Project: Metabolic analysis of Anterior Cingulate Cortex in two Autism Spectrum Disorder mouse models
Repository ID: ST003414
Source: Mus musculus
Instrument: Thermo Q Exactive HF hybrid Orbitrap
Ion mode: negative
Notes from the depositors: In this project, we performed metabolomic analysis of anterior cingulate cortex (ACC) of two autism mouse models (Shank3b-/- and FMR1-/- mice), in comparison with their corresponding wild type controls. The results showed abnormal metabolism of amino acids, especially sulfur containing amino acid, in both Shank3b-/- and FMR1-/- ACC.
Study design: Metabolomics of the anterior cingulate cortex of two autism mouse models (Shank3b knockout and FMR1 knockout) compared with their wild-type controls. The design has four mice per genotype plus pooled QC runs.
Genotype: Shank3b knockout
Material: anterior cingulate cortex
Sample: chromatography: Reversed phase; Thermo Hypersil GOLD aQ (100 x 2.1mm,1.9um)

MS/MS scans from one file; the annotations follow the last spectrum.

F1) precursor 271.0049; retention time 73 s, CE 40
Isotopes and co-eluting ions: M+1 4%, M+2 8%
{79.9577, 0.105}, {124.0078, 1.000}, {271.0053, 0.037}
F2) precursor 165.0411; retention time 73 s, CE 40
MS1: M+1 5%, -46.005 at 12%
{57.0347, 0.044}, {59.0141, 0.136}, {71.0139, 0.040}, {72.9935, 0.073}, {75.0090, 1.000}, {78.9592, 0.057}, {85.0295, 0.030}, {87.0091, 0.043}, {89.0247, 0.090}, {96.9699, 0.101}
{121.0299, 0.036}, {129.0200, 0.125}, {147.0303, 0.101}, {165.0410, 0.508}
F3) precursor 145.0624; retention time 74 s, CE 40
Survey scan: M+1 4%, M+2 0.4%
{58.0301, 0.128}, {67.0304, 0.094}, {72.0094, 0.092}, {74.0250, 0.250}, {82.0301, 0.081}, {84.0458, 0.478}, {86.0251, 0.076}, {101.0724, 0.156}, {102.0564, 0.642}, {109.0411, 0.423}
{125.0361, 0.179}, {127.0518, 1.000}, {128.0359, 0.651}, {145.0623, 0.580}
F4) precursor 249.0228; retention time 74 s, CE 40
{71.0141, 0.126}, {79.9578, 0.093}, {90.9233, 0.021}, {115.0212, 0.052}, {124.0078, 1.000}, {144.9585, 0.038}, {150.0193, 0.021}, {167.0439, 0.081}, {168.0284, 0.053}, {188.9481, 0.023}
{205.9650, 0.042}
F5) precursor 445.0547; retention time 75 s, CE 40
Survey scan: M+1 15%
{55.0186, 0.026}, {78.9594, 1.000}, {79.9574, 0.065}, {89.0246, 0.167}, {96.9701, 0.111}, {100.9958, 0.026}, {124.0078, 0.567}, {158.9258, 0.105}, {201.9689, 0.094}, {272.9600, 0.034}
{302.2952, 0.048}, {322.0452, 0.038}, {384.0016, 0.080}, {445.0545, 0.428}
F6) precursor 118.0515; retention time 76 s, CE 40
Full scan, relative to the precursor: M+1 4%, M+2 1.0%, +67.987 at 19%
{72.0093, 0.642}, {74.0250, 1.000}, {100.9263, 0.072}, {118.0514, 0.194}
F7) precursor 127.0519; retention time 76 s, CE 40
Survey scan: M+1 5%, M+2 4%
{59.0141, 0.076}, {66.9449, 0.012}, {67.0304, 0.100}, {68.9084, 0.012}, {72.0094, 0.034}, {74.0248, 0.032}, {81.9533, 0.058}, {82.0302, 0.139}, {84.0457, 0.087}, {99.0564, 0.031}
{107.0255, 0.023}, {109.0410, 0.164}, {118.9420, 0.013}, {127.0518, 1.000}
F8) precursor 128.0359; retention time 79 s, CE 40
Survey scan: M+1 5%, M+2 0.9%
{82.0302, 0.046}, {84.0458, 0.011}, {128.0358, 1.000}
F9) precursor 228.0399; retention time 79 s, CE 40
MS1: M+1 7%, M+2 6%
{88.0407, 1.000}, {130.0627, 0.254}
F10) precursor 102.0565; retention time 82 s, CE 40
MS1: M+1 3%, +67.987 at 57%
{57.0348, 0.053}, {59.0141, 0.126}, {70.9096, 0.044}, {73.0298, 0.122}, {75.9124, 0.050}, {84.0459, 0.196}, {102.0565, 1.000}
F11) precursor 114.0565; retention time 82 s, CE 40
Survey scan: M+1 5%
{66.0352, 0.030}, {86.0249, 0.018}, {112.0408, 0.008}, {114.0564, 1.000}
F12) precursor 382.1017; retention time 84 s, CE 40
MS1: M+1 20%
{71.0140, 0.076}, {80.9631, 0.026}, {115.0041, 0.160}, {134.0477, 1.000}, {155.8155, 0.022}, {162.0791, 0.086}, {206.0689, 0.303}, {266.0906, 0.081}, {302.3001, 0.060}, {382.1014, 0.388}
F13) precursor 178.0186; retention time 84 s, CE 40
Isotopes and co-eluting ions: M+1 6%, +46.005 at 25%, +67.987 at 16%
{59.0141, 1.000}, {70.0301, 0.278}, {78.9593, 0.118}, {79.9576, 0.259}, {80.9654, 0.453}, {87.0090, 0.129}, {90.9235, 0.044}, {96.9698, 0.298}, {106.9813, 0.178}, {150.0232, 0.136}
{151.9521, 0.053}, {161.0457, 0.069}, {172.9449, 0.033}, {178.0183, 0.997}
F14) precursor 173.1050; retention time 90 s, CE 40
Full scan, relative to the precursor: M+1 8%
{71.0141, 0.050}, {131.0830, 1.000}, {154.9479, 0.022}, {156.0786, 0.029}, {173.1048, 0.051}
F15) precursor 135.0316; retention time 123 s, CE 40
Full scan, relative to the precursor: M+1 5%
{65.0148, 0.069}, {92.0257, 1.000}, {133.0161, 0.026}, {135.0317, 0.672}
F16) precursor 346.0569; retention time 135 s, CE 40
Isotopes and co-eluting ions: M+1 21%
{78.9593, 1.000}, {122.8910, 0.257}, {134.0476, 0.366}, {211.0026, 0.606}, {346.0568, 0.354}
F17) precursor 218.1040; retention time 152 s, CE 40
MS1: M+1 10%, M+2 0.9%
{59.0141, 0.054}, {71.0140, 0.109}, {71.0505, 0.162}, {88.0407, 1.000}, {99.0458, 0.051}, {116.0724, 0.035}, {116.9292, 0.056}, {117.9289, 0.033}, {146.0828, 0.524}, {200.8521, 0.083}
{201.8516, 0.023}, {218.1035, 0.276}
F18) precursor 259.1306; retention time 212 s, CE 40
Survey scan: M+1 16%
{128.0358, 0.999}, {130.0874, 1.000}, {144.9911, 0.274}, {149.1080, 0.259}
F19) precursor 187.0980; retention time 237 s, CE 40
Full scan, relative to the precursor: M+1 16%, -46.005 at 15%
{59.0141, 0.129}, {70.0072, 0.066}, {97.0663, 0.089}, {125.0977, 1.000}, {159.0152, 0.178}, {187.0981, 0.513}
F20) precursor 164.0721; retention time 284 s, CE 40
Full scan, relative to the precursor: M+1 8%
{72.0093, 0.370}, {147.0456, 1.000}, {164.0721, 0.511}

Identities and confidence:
F1 (271.0049): Composition C4H12N2NaO6S2-; not identified further. Another ion of the same compound would help confirm this.
Assigned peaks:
- 124.0078: C2H6NO3S-
- 271.0053: precursor
F2 (165.0411): Composition C5H9O6-; not identified further. Class: Organooxygen compounds.
Assigned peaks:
- 57.0347: C3H5O-
- 59.0141: C2H3O2-
- 72.9935: C2HO3- (C3H8O3 lost)
- 75.0090: C2H3O3- (C3H6O3 lost)
- 87.0091: C3H3O3- (C2H6O3 lost)
- 89.0247: C3H5O3- (C2H4O3 lost)
- 129.0200: C5H5O4- (2 H2O lost)
- 147.0303: C5H7O5- (H2O lost)
- 165.0410: precursor
F3 (145.0624): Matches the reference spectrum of Glutamine. Formula C5H10N2O3, ion [M-H]-, structure NC(=O)CCC(N)C(=O)O. (Organic acids and derivatives / Carboxylic acids and derivatives).
Assigned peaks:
- 58.0301: C2H4NO- (C3H5NO2 lost)
- 67.0304: C3H3N2- (C2H6O3 lost)
- 72.0094: C2H2NO2- (C3H7NO lost)
- 74.0250: C2H4NO2- glycinate
- 82.0301: C4H4NO- (CH5NO2 lost)
- 84.0458: C4H6NO- (CH3NO2 lost)
- 86.0251: C3H4NO2- (C2H5NO lost)
- 101.0724: C4H9N2O- (CO2 lost)
- 102.0564: C4H8NO2- (HNCO lost)
- 109.0411: C5H5N2O- (2 H2O lost)
- 127.0518: C5H7N2O2- (H2O lost)
- 128.0359: C5H6NO3- (NH3 lost)
- 145.0623: precursor
F4 (249.0228): Composition C4H13N2O6S2-; not identified further.
Assigned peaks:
- 71.0141: C3H3O2-
- 124.0078: C2H6NO3S-
F5 (445.0547): Formula C11H20N4O11P2, ion [M-H]-. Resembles Cdp-ethanolamine (NCCOP(=O)(O)OP(=O)(O)OCC1OC(n2ccc(N)nc2=O)C(O)C1O) but not peak for peak; possibly an isomer. Class: Nucleosides, nucleotides, and analogues / Pyrimidine nucleotides.
Assigned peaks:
- 78.9594: O3P-
- 96.9701: H2O4P-
- 201.9689: C2H6NO6P2-
- 322.0452: C9H13N3O8P-
- 384.0016: C9H12N3O10P2- (C2H7NO lost)
- 445.0545: precursor
F6 (118.0515): [M-H]- of C4H9NO3: threonine, CC(O)C(N)C(=O)O. Class: Carboxylic acids and derivatives.
Possible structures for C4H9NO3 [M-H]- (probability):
- threonine, CC(O)C(N)C(=O)O: 93%
- not listed: 7%
Assigned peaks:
- 72.0093: C2H2NO2- (C2H6O lost)
- 74.0250: C2H4NO2- glycinate
- 118.0514: precursor
F7 (127.0519): Composition C5H7N2O2-; not identified further.
Assigned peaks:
- 59.0141: C2H3O2- (C3H4N2 lost)
- 67.0304: C3H3N2- (C2H4O2 lost)
- 72.0094: C2H2NO2- (C3H5N lost)
- 74.0248: C2H4NO2- (C3H3N lost)
- 82.0302: C4H4NO- (CH3NO lost)
- 84.0457: C4H6NO- (HNCO lost)
- 99.0564: C4H7N2O- (CO lost)
- 109.0410: C5H5N2O- (H2O lost)
- 127.0518: precursor
F8 (128.0359): Composition C5H6NO3-; not identified further.
Assigned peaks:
- 82.0302: C4H4NO- (CH2O2 lost)
- 84.0458: C4H6NO- (CO2 lost)
- 128.0358: precursor
F9 (228.0399): Composition C4H11N3O6P-; not identified further. Another ion of the same compound would help confirm this.
Assigned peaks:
- 88.0407: C3H6NO2-
- 130.0627: C4H8N3O2- (H3PO4 lost)
F10 (102.0565): Composition C4H8NO2-; not identified further.
Assigned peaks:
- 57.0348: C3H5O- (CH3NO lost)
- 59.0141: C2H3O2- (C2H5N lost)
- 73.0298: C3H5O2- (CH3N lost)
- 84.0459: C4H6NO- (H2O lost)
- 102.0565: precursor
F11 (114.0565): C5H8NO2-; most likely C5H9NO2 as [M-H]-. No structure assigned.
Possible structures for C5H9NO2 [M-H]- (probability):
- Proline, O=C(O)C1CCCN1: 42%
- not listed: 58%
Assigned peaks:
- 66.0352: C4H4N- (CH4O2 lost)
- 86.0249: C3H4NO2- (C2H4 lost)
- 114.0564: precursor
F12 (382.1017): Level 2: S-N6-succinyladenosine | C14H17N5O8 | [M-H]- | O=C(O)CC(Nc1ncnc2c1ncn2C1OC(CO)C(O)C1O)C(=O)O. Belongs to Nucleosides, nucleotides, and analogues / Purine nucleosides.
Assigned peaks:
- 71.0140: C3H3O2-
- 115.0041: C4H3O4- (*C(CC(=O)O)C(=O)O)
- 134.0477: C5H4N5- deprotonated adenine
- 162.0791: C7H8N5-
- 206.0689: C8H8N5O2-
- 266.0906: C10H12N5O4- (*Nc1ncnc2c1ncn2C1OC(CO)C(O)C1O)
- 382.1014: precursor
F13 (178.0186): C5H8NO4S-; most likely C5H9NO4S as [M-H]-. No structure assigned.
Possible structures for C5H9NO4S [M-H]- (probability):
- 2-(prop-2-enoylamino)ethanesulfonic acid, C=CC(=O)NCCS(=O)(=O)O: 17%
- C=CN(C=O)CCS(=O)(=O)O (in silico): 12%
- not listed: 71%
Assigned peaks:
- 59.0141: C2H3O2-
- 70.0301: C3H4NO-
- 80.9654: HO3S- (C5H7NO lost)
- 87.0090: C3H3O3- (C2H5NOS lost)
- 106.9813: C2H3O3S- (C3H5NO lost)
- 150.0232: C4H8NO3S- (CO lost)
- 178.0183: precursor
F14 (173.1050): Composition C6H13N4O2-; not identified further. Class: Carboxylic acids and derivatives.
Assigned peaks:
- 71.0141: C3H3O2-
- 131.0830: C5H11N2O2- (CH2N2 lost)
- 173.1048: precursor
F15 (135.0316): Composition C5H3N4O-; not identified further. Class: Imidazopyrimidines.
Assigned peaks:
- 65.0148: C3HN2- (C2H2N2O lost)
- 92.0257: C4H2N3- (HNCO lost)
- 135.0317: precursor
F16 (346.0569): Composition C10H13N5O7P-; not identified further.
Assigned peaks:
- 78.9593: O3P-
- 134.0476: C5H4N5-
- 346.0568: precursor
F17 (218.1040): [M-H]-, C9H17NO5, CC(C)(CO)C(O)C(=O)NCCC(=O)O, pantothenic acid [level 2]. Class: Organooxygen compounds.
Assigned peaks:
- 59.0141: C2H3O2- acetate or sugar cross-ring ion
- 71.0140: C3H3O2-
- 71.0505: C4H7O- (*C(C)(C)CO)
- 88.0407: C3H6NO2-
- 99.0458: C5H7O2-
- 116.0724: C5H10NO2-
- 146.0828: C6H12NO3- (*NC(=O)C(O)C(C)(C)CO)
- 218.1035: precursor
F18 (259.1306): Composition C11H19N2O5-; not identified further. Class: Carboxylic acids and derivatives.
Assigned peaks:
- 128.0358: C5H6NO3-
- 130.0874: C6H12NO2-
- 149.1080: C9H13N2-
F19 (187.0980): Composition C9H15O4-; not identified further.
Assigned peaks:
- 59.0141: C2H3O2-
- 97.0663: C6H9O- (C3H6O3 lost)
- 125.0977: C8H13O- (CH2O3 lost)
- 187.0981: precursor
F20 (164.0721): Composition C9H10NO2-; not identified further. Class: Carboxylic acids and derivatives.
Assigned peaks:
- 72.0093: C2H2NO2- (C7H8 lost)
- 147.0456: C9H7O2- (NH3 lost)
- 164.0721: precursor
